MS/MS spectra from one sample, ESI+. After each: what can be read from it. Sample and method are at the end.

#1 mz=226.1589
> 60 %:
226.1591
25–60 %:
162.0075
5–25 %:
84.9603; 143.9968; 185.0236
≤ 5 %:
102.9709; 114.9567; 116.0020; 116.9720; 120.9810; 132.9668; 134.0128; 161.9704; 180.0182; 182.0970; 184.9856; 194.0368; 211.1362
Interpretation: No annotation. Retention 430 s.

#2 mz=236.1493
> 60 %:
103.0759 [C5H11O2+]; 117.0550 [C5H9O3+]
5–25 %:
75.0448 [C3H7O2+]; 89.0240 [C3H5O3+]; 159.0654 [C7H11O4+ (C3H11NO lost)]
≤ 5 %:
145.0859; 219.1233
Interpretation: The ion is C10H22NO5+. (p = 0.99). Retention 441 s.

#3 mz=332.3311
> 60 %:
332.3312 [C23H42N+ precursor]
25–60 %:
91.0548 [C7H7+]
5–25 %:
240.2686 [C16H34N+ (C7H8 lost)]
≤ 5 %:
91.8736; 115.0998; 121.1008; 131.8418; 183.9980; 327.8489
Interpretation: The ion is C23H42N+. Likely class: Benzene and substituted derivatives. (p = 1.00). Retention 450 s.

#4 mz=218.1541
> 60 %:
218.1542 [C14H20NO+ precursor]
5–25 %:
91.0549 [C7H7+]; 105.0701 [C8H9+]; 145.1011 [C11H13+ (C3H7NO lost)]
≤ 5 %:
81.0707 [C6H9+]; 97.0291; 100.0760 [C5H10NO+]; 114.0919 [C6H12NO+]; 117.0705 [C9H9+]; 126.0915 [C7H12NO+ (C7H8 lost)]; 143.0859 [C11H11+ (C3H9NO lost)]; 144.0811 [C10H10N+ (C4H10O lost)]; 159.1177 [C12H15+ (C2H5NO lost)]; 169.1015 [C13H13+ (CH7NO lost)]; 172.0771; 176.1070 [C11H14NO+ (C3H6 lost)]; 176.9719; 187.1120 [C13H15O+ (CH5N lost)]
Interpretation: C14H20NO+; most likely C14H19NO as [M+H]+. No structure assigned. (p = 0.72). Retention 453 s.

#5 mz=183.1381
> 60 %:
93.0705 [C7H9+ (C4H10O2 lost)]; 125.0964 [C8H13O+ (C3H6O lost)]; 133.1014 [C10H13+ (CH6O2 lost)]
25–60 %:
113.9641
5–25 %:
81.0706 [C6H9+]; 90.9483; 91.0549 [C7H7+ (C4H12O2 lost)]; 105.0704 [C8H9+ (C3H10O2 lost)]; 107.0860 [C8H11+ (C3H8O2 lost)]; 123.1171 [C9H15+ (C2H4O2 lost)]; 131.9745; 141.9587; 151.1119 [C10H15O+ (CH4O lost)]; 154.9906; 159.9692; 165.1277 [C11H17O+ (H2O lost)]
≤ 5 %:
95.0862 [C7H11+ (C4H8O2 lost)]; 183.1382 [C11H19O2+ precursor]
Interpretation: The ion is C11H19O2+. (p = 1.00). Retention 485 s.

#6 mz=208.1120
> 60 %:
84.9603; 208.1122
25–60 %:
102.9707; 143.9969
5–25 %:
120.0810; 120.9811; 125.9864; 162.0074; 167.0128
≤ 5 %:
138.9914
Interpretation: Not annotated. Retention 468 s.

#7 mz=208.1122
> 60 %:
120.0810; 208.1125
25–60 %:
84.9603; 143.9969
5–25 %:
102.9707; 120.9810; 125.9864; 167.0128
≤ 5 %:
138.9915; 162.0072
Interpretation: Unknown. Retention 434 s.

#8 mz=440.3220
> 60 %:
115.0756 [C6H11O2+]; 117.0913 [C6H13O2+]
5–25 %:
97.0652 [C6H9O+]; 99.0810 [C6H11O+]; 173.1175 [C9H17O3+]; 175.1330 [C9H19O3+]; 200.9952; 231.1599 [C12H23O4+]; 264.9415; 347.2454
≤ 5 %:
91.0408; 158.9148
Interpretation: C21H46NO8+; most likely C21H42O8 as [M+NH4]+. No structure assigned. (p = 0.97). Retention 435 s.
Ranked candidates for C21H42O8 [M+NH4]+: CC(O)COC(C)COC(C)COC(C)COC(C)COC(C)COCC1CO1 (in silico): 0.13; something else: 0.87

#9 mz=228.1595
> 60 %:
151.1119 [C10H15O+ (C2H7NO2 lost)]
25–60 %:
147.1169 [C11H15+ (CH7NO3 lost)]; 193.1225 [C12H17O2+ (H2O + NH3 lost)]; 211.1331 [C12H19O3+ (NH3 lost)]
5–25 %:
107.0858 [C8H11+]; 109.1016 [C8H13+]; 119.0859 [C9H11+]; 123.0808 [C8H11O+]; 123.1171 [C9H15+]; 154.1226 [C9H16NO+ (C3H6O2 lost)]; 165.1275 [C11H17O+ (CH5NO2 lost)]; 175.1118 [C12H15O+ (2 H2O + NH3 lost)]; 200.1069
≤ 5 %:
115.0758 [C6H11O2+]; 121.1016; 133.1014; 149.1324 [C11H17+ (CH5NO3 lost)]; 185.1203
Interpretation: The ion is C12H22NO3+. (p = 1.00). Retention 419 s.

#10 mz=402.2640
> 60 %:
171.1170 [C13H15+]; 402.2640 [C24H36NO4+ precursor]
25–60 %:
163.0753 [C10H11O2+]; 173.1327 [C13H17+]; 384.2534 [C24H34NO3+ (H2O lost)]
5–25 %:
95.0498 [C6H7O+]; 112.0762 [C6H10NO+]; 119.0859 [C9H11+]; 121.0653 [C8H9O+]; 130.0866 [C6H12NO2+]; 131.0858 [C10H11+]; 145.1014 [C11H13+]; 151.0752 [C9H11O2+]; 157.1015 [C12H13+]; 189.1285 [C13H17O+]; 197.1338 [C15H17+]; 211.1481 [C16H19+]; 337.2177 [C23H29O2+ (CH7NO2 lost)]
Interpretation: The ion is C24H36NO4+. (p = 0.99). Retention 417 s.
Ranked candidates for C24H35NO4 [M+H]+: Aspochalasin D, CC1=CC2C=C(C)C(C)C3C(CC(C)C)N=C(O)C23C(=O)C=CC(O)C(O)CC1: 0.22; CCC=CC(=O)NC1CC(C)C(CC=C(C)C=CC2CC(C)=CC(=O)O2)OC1C: 0.04; something else: 0.74

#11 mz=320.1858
> 60 %:
219.1017 [C13H15O3+]; 243.1381 [C16H19O2+ (C2H7NO2 lost)]; 303.1591 [C18H23O4+ (NH3 lost)]
25–60 %:
151.0756 [C9H11O2+]; 177.0547 [C10H9O3+]; 261.1485 [C16H21O3+ (C2H5NO lost)]
5–25 %:
149.0596 [C9H9O2+]; 149.0964 [C10H13O+]; 159.0809 [C11H11O+]; 171.0806 [C12H11O+]; 177.0907 [C11H13O2+]; 201.0913 [C13H13O2+]; 215.1440 [C15H19O+]; 217.1226 [C14H17O2+]; 245.1168 [C15H17O3+ (C3H9NO lost)]; 285.1493 [C18H21O3+ (H2O + NH3 lost)]
≤ 5 %:
220.1090; 233.1180 [C14H17O3+ (C4H9NO lost)]
Interpretation: C18H26NO4+; most likely C18H22O4 as [M+NH4]+. No structure assigned. (p = 0.97). Retention 460 s.

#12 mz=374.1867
> 60 %:
374.1867 [C23H24N3O2+ precursor]
25–60 %:
160.0395 [C9H6NO2+]; 267.1130 [C16H15N2O2+]
≤ 5 %:
89.0617; 132.0446; 184.0761 [C12H10NO+]; 201.1019 [C12H13N2O+]; 239.1185 [C15H15N2O+]; 249.1006; 250.0866; 349.7798
Interpretation: C23H24N3O2+; most likely C23H23N3O2 as [M+H]+. No structure assigned. (p = 0.90). Retention 476 s.

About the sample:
Source given for the study: environmental samples
Acquired on: Q Exactive
Material: seawater dissolved organic matter
Method: acidic mobile phase
Setting: surface seawater, pier
Title: 2D-DOM I
Accession: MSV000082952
